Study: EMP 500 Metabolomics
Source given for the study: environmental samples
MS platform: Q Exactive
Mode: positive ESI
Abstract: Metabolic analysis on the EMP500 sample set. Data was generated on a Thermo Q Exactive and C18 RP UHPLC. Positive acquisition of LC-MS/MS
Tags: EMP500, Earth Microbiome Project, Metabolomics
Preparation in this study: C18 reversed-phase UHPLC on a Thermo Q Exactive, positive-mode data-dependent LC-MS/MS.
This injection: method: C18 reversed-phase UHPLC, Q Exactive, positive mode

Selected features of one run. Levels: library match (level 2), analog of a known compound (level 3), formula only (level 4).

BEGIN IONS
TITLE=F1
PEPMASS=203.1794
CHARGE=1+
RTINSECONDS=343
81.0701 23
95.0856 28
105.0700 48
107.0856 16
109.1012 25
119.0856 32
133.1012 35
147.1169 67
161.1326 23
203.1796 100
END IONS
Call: Ion formula C15H23+; adduct and structure open. Confidence 1.00.
Assigned peaks: 203.1796: C15H23+ (precursor); 161.1326: C12H17+ loss of C3H6; 119.0856: C9H11+ loss of C6H12; 109.1012: C8H13+ loss of C7H10; 107.0856: C8H11+ loss of C7H12; 105.0700: C8H9+ loss of C7H14; 95.0856: C7H11+; 81.0701: C6H9+

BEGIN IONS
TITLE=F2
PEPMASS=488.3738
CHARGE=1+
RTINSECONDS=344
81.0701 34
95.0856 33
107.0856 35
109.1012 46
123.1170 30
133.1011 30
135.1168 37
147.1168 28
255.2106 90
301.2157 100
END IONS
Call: Ion formula C30H50NO4+; adduct and structure open. Likely class: Prenol lipids. Confidence 1.00.
Assigned peaks: 301.2157: C20H29O2+; 255.2106: C19H27+; 135.1168: C10H15+; 123.1170: C9H15+; 109.1012: C8H13+; 107.0856: C8H11+; 95.0856: C7H11+; 81.0701: C6H9+

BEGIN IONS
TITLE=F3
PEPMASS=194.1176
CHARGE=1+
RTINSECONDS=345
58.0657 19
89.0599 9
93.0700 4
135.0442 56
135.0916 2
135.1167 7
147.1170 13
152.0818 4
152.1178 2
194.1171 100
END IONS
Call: Ion formula C11H16NO2+; adduct and structure open. Confidence 0.99.
Structure candidates, most likely first: (3-carboxyphenyl)methyl-trimethylazanium, C[N+](C)(C)Cc1cccc(C(=O)O)c1 as [M]+: 22%; (4-carboxyphenyl)methyl-trimethylazanium, C[N+](C)(C)Cc1ccc(C(=O)O)cc1 as [M]+: 17%; 1,3-Benzodioxolylbutanamine, CCC(N)Cc1ccc2c(c1)OCO2 as [M+H]+: 11%; C[N+](C)(C)CC(=O)c1ccc(O)cc1 as [M]+ (in silico): 3%; other: 47%
Assigned peaks: 194.1171: C11H16NO2+ (precursor); 135.1167: C10H15+ loss of CHNO2; 135.0442: C8H7O2+ loss of C3H9N; 93.0700: C7H9+; 58.0657: C3H8N+

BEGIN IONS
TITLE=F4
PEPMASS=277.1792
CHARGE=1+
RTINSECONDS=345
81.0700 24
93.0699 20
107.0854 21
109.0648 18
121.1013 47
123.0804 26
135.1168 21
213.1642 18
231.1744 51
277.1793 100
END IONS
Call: Ion formula C17H25O3+; adduct and structure open. Confidence 1.00.
Structure candidates for C17H24O3 [M+H]+, most likely first: 13-Keto-8(14)-Podocarpen-18-oic acid, CC1(C(=O)O)CCCC2(C)C3CCC(=O)C=C3CCC12: 25%; other: 75%
Assigned peaks: 277.1793: C17H25O3+ (precursor); 231.1744: C16H23O+ loss of CH2O2; 213.1642: C16H21+ loss of CH2O2 + H2O; 135.1168: C10H15+; 123.0804: C8H11O+; 109.0648: C7H9O+; 107.0854: C8H11+; 93.0699: C7H9+; 81.0700: C6H9+

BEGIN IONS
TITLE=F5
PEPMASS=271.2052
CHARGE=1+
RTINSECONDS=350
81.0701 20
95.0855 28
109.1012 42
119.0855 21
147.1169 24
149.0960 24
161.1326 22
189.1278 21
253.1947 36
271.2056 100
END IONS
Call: Ion formula C19H27O+; adduct and structure open. Confidence 1.00.
Assigned peaks: 271.2056: C19H27O+ (precursor); 253.1947: C19H25+ loss of H2O; 189.1278: C13H17O+ loss of C6H10; 161.1326: C12H17+; 149.0960: C10H13O+; 119.0855: C9H11+; 109.1012: C8H13+; 95.0855: C7H11+; 81.0701: C6H9+

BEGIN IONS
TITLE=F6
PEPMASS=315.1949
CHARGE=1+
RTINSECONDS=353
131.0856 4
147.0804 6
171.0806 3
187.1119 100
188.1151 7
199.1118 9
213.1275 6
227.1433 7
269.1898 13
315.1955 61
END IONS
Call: Level 2: 1,4a-dimethyl-9-oxo-7-propan-2-yl-3,4,10,10a-tetrahydro-2H-phenanthrene-1-carboxylic acid | C20H26O3 | [M+H]+ | CC(C)c1ccc2c(c1)C(=O)CC1C(C)(C(=O)O)CCCC21C.
Assigned peaks: 315.1955: C20H27O3+ (precursor); 269.1898: C19H25O+ loss of CH2O2; 227.1433: C16H19O+ loss of C4H8O2; 213.1275: C15H17O+; 199.1118: C14H15O+; 187.1119: C13H15O+; 171.0806: C12H11O+; 147.0804: C10H11O+

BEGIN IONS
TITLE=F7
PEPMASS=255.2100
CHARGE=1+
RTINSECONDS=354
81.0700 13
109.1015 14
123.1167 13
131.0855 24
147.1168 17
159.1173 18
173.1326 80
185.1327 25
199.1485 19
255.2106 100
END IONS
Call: Ion formula C19H27+; adduct and structure open. Possibly formed in the source. Confidence 1.00.
Assigned peaks: 255.2106: C19H27+ (precursor); 199.1485: C15H19+ loss of C4H8; 185.1327: C14H17+ loss of C5H10; 173.1326: C13H17+ loss of C6H10; 123.1167: C9H15+; 109.1015: C8H13+; 81.0700: C6H9+

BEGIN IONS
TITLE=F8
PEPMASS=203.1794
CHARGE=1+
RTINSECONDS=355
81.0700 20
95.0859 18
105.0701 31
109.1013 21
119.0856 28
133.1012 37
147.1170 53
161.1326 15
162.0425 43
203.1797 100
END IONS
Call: Ion formula C15H23+; adduct and structure open. Confidence 1.00.
Assigned peaks: 203.1797: C15H23+ (precursor); 161.1326: C12H17+ loss of C3H6; 119.0856: C9H11+ loss of C6H12; 109.1013: C8H13+ loss of C7H10; 105.0701: C8H9+ loss of C7H14; 95.0859: C7H11+; 81.0700: C6H9+

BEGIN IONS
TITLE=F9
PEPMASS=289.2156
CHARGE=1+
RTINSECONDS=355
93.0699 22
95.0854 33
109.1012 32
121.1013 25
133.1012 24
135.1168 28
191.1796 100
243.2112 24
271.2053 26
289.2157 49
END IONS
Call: Ion formula C19H29O2+; adduct and structure open. Confidence 1.00.
Assigned peaks: 289.2157: C19H29O2+ (precursor); 271.2053: C19H27O+ loss of H2O; 243.2112: C18H27+ loss of CH2O2; 191.1796: C14H23+ loss of C5H6O2; 135.1168: C10H15+; 109.1012: C8H13+; 95.0854: C7H11+; 93.0699: C7H9+

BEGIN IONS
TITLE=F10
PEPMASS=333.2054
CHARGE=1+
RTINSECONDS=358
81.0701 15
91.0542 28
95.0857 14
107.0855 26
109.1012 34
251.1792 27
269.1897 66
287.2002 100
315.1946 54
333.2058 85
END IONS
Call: Likely formula C20H28O4 ([M+H]+, ion C20H29O4+). Confidence 0.90.
Assigned peaks: 333.2058: C20H29O4+ (precursor); 315.1946: C20H27O3+ loss of H2O; 287.2002: C19H27O2+ loss of CH2O2; 269.1897: C19H25O+ loss of CH2O2 + H2O; 251.1792: C19H23+ loss of CH6O4; 109.1012: C8H13+; 107.0855: C8H11+; 95.0857: C7H11+; 91.0542: C7H7+; 81.0701: C6H9+

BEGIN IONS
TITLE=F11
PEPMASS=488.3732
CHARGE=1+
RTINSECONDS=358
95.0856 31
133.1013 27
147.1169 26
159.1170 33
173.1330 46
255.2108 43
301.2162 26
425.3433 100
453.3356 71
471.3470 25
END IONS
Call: Ion formula C30H50NO4+; adduct and structure open. Confidence 1.00.
Assigned peaks: 471.3470: C30H47O4+ loss of NH3; 453.3356: C30H45O3+ loss of H2O + NH3; 425.3433: C29H45O2+ loss of CH5NO2; 301.2162: C20H29O2+; 255.2108: C19H27+; 173.1330: C13H17+; 95.0856: C7H11+

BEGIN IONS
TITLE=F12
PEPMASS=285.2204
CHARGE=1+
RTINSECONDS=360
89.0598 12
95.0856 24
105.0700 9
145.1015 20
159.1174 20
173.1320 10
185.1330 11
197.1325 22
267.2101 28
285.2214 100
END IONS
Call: Ion formula C20H29O+; adduct and structure open. Confidence 1.00.
Assigned peaks: 285.2214: C20H29O+ (precursor); 267.2101: C20H27+ loss of H2O; 197.1325: C15H17+ loss of C5H12O; 185.1330: C14H17+; 173.1320: C13H17+; 105.0700: C8H9+; 95.0856: C7H11+

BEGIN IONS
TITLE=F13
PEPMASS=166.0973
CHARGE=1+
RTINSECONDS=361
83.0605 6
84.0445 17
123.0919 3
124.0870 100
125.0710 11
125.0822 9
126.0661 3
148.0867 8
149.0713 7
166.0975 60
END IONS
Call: Ion formula C8H12N3O+; adduct and structure open. Confidence 0.99.
Assigned peaks: 166.0975: C8H12N3O+ (precursor); 149.0713: C8H9N2O+ loss of NH3; 148.0867: C8H10N3+ loss of H2O; 125.0710: C6H9N2O+ loss of C2H3N; 124.0870: C6H10N3+ loss of C2H2O; 84.0445: C4H6NO+ loss of C4H6N2; 83.0605: C4H7N2+ loss of C4H5NO

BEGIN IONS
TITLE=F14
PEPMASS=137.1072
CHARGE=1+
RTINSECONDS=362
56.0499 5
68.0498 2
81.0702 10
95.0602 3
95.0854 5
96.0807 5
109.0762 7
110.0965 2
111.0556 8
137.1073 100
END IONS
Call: Ion formula C8H13N2+; adduct and structure open. Confidence 0.99.
Assigned peaks: 137.1073: C8H13N2+ (precursor); 110.0965: C7H12N+ loss of HCN; 109.0762: C6H9N2+ loss of C2H4; 96.0807: C6H10N+ loss of C2H3N; 95.0854: C7H11+ loss of CH2N2; 95.0602: C5H7N2+ loss of C3H6; 81.0702: C6H9+ loss of C2H4N2; 68.0498: C4H6N+ loss of C4H7N; 56.0499: C3H6N+ loss of C5H7N

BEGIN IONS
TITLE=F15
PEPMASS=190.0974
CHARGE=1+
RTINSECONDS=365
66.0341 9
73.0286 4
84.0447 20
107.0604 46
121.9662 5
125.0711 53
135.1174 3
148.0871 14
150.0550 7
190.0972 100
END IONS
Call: Ion formula C10H12N3O+; adduct and structure open. Confidence 0.99.
Structure candidates for C10H11N3O [M+H]+, most likely first: Cc1cc(C)n2c(=O)cc(C)nc2n1 (in silico): 12%; other: 88%
Assigned peaks: 190.0972: C10H12N3O+ (precursor); 148.0871: C8H10N3+ loss of C2H2O; 125.0711: C6H9N2O+ loss of C4H3N; 107.0604: C6H7N2+ loss of C4H5NO; 84.0447: C4H6NO+; 66.0341: C4H4N+

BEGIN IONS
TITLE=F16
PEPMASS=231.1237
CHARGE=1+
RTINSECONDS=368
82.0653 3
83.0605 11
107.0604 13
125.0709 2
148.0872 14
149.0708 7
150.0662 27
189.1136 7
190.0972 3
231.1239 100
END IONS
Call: Likely formula C12H14N4O ([M+H]+, ion C12H15N4O+). Confidence 0.87.
Assigned peaks: 231.1239: C12H15N4O+ (precursor); 190.0972: C10H12N3O+ loss of C2H3N; 189.1136: C10H13N4+ loss of C2H2O; 150.0662: C7H8N3O+ loss of C5H7N; 149.0708: C8H9N2O+ loss of C4H6N2; 148.0872: C8H10N3+ loss of C4H5NO; 125.0709: C6H9N2O+; 107.0604: C6H7N2+; 83.0605: C4H7N2+; 82.0653: C5H8N+

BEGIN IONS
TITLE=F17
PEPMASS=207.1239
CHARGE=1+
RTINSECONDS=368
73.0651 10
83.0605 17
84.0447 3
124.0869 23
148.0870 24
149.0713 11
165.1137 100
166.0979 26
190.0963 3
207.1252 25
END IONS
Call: Likely formula C10H14N4O ([M+H]+, ion C10H15N4O+). Confidence 0.80.
Assigned peaks: 207.1252: C10H15N4O+ (precursor); 166.0979: C8H12N3O+ loss of C2H3N; 165.1137: C8H13N4+ loss of C2H2O; 149.0713: C8H9N2O+ loss of C2H6N2; 148.0870: C8H10N3+ loss of C2H5NO; 124.0869: C6H10N3+ loss of C4H5NO; 83.0605: C4H7N2+; 73.0651: C4H9O+

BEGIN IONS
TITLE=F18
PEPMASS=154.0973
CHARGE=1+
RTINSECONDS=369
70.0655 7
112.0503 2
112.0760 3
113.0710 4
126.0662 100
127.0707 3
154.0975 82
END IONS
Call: Ion formula C7H12N3O+; adduct and structure open. Confidence 1.00.
Assigned peaks: 154.0975: C7H12N3O+ (precursor); 126.0662: C5H8N3O+ loss of C2H4; 70.0655: C4H8N+ loss of C3H4N2O

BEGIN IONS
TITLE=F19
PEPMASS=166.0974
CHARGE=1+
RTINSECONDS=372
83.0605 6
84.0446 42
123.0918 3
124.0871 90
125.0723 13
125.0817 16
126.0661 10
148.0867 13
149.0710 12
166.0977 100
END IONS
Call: Ion formula C8H12N3O+; adduct and structure open. Confidence 1.00.
Assigned peaks: 166.0977: C8H12N3O+ (precursor); 149.0710: C8H9N2O+ loss of NH3; 148.0867: C8H10N3+ loss of H2O; 126.0661: C5H8N3O+ loss of C3H4; 124.0871: C6H10N3+ loss of C2H2O; 84.0446: C4H6NO+ loss of C4H6N2; 83.0605: C4H7N2+ loss of C4H5NO

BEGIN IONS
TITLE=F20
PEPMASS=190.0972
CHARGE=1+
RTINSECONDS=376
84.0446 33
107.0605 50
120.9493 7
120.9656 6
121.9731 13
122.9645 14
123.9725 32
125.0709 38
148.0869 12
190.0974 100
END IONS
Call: Likely formula C10H11N3O ([M+H]+, ion C10H12N3O+). Confidence 0.91.
Structure candidates for C10H11N3O [M+H]+, most likely first: Cc1cc(C)n2c(=O)cc(C)nc2n1 (in silico): 20%; other: 80%
Assigned peaks: 190.0974: C10H12N3O+ (precursor); 148.0869: C8H10N3+ loss of C2H2O; 125.0709: C6H9N2O+ loss of C4H3N; 107.0605: C6H7N2+ loss of C4H5NO; 84.0446: C4H6NO+
